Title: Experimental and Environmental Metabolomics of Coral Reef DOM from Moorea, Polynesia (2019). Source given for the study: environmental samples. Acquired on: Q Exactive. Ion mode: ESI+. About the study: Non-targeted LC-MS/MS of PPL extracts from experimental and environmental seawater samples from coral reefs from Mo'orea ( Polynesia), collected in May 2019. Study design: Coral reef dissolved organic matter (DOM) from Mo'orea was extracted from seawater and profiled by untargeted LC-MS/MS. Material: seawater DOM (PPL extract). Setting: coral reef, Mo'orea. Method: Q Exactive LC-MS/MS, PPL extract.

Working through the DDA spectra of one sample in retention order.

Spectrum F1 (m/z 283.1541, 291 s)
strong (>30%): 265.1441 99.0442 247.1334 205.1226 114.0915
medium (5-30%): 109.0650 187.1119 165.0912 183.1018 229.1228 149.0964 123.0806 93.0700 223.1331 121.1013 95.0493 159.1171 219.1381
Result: Ion formula C15H23O5+; adduct and structure open. Confidence 1.00.
Peak formulas, by exact mass: m/z 93.0700 C7H9+; m/z 95.0493 C6H7O+; m/z 99.0442 C5H7O2+; m/z 109.0650 C7H9O+; m/z 149.0964 C10H13O+; m/z 159.1171 C12H15+; m/z 165.0912 C10H13O2+; m/z 183.1018 C10H15O3+; m/z 187.1119 C13H15O+ loss of C2H8O4; m/z 205.1226 C13H17O2+ loss of C2H6O3; m/z 219.1381 C14H19O2+ loss of CH2O2 + H2O; m/z 223.1331 C13H19O3+ loss of C2H4O2; m/z 229.1228 C15H17O2+ loss of 3 H2O; m/z 247.1334 C15H19O3+ loss of 2 H2O; m/z 265.1441 C15H21O4+ loss of H2O

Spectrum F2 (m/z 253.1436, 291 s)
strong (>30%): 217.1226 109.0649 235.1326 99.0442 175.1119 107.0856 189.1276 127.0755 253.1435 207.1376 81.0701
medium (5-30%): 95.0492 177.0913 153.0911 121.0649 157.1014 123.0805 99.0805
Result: Best ion formula, uncertain: C14H21O4+. Confidence 0.88.
Peak formulas, by exact mass: m/z 81.0701 C6H9+; m/z 95.0492 C6H7O+; m/z 99.0442 C5H7O2+; m/z 99.0805 C6H11O+; m/z 107.0856 C8H11+; m/z 109.0649 C7H9O+; m/z 121.0649 C8H9O+; m/z 127.0755 C7H11O2+; m/z 153.0911 C9H13O2+; m/z 157.1014 C12H13+ loss of C2H8O4; m/z 175.1119 C12H15O+ loss of C2H6O3; m/z 177.0913 C11H13O2+ loss of C3H8O2; m/z 189.1276 C13H17O+ loss of CH2O2 + H2O; m/z 207.1376 C13H19O2+ loss of CH2O2; m/z 217.1226 C14H17O2+ loss of 2 H2O; m/z 235.1326 C14H19O3+ loss of H2O; m/z 253.1435 C14H21O4+ precursor

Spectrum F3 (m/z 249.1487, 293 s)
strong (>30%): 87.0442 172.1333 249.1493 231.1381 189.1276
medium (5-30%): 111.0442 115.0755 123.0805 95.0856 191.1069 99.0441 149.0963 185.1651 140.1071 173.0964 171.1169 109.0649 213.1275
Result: Ion C15H21O3+, likely [M+H]+ of C15H20O3; structure open. Confidence 0.91.
Peak formulas, by exact mass: m/z 87.0442 C4H7O2+; m/z 95.0856 C7H11+; m/z 99.0441 C5H7O2+; m/z 109.0649 C7H9O+; m/z 111.0442 C6H7O2+; m/z 115.0755 C6H11O2+; m/z 149.0963 C10H13O+; m/z 171.1169 C13H15+ loss of C2H6O3; m/z 173.0964 C12H13O+ loss of C3H8O2; m/z 189.1276 C13H17O+ loss of C2H4O2; m/z 191.1069 C12H15O2+ loss of C3H6O; m/z 213.1275 C15H17O+ loss of 2 H2O; m/z 231.1381 C15H19O2+ loss of H2O; m/z 249.1493 C15H21O3+ precursor

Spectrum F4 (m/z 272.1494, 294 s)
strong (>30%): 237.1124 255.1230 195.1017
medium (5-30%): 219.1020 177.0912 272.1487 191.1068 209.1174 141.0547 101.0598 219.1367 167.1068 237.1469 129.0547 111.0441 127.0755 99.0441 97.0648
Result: Ion C13H22NO5+, likely [M+NH4]+ of C13H18O5; structure open. Confidence 0.98.
Peak formulas, by exact mass: m/z 97.0648 C6H9O+; m/z 99.0441 C5H7O2+; m/z 101.0598 C5H9O2+; m/z 111.0441 C6H7O2+; m/z 127.0755 C7H11O2+; m/z 129.0547 C6H9O3+; m/z 141.0547 C7H9O3+; m/z 167.1068 C10H15O2+; m/z 177.0912 C11H13O2+ loss of C2H9NO3; m/z 191.1068 C12H15O2+ loss of CH7NO3; m/z 195.1017 C11H15O3+ loss of C2H7NO2; m/z 209.1174 C12H17O3+ loss of CH5NO2; m/z 219.1020 C13H15O3+ loss of 2 H2O + NH3; m/z 237.1124 C13H17O4+ loss of H2O + NH3; m/z 255.1230 C13H19O5+ loss of NH3; m/z 272.1487 C13H22NO5+ precursor

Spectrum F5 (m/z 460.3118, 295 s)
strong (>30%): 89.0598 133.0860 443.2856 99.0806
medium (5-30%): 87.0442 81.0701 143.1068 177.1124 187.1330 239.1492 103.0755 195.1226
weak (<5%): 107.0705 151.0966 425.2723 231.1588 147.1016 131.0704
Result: Ion C20H46NO10+, likely [M+NH4]+ of C20H42O10; structure open. Likely class: Organooxygen compounds. Confidence 0.99.
Peak formulas, by exact mass: m/z 81.0701 C6H9+; m/z 87.0442 C4H7O2+; m/z 89.0598 C4H9O2+; m/z 99.0806 C6H11O+; m/z 103.0755 C5H11O2+; m/z 107.0705 C4H11O3+; m/z 143.1068 C8H15O2+; m/z 147.1016 C7H15O3+; m/z 151.0966 C6H15O4+; m/z 177.1124 C8H17O4+; m/z 187.1330 C10H19O3+; m/z 195.1226 C8H19O5+; m/z 231.1588 C12H23O4+; m/z 239.1492 C10H23O6+; m/z 443.2856 C20H43O10+ loss of NH3
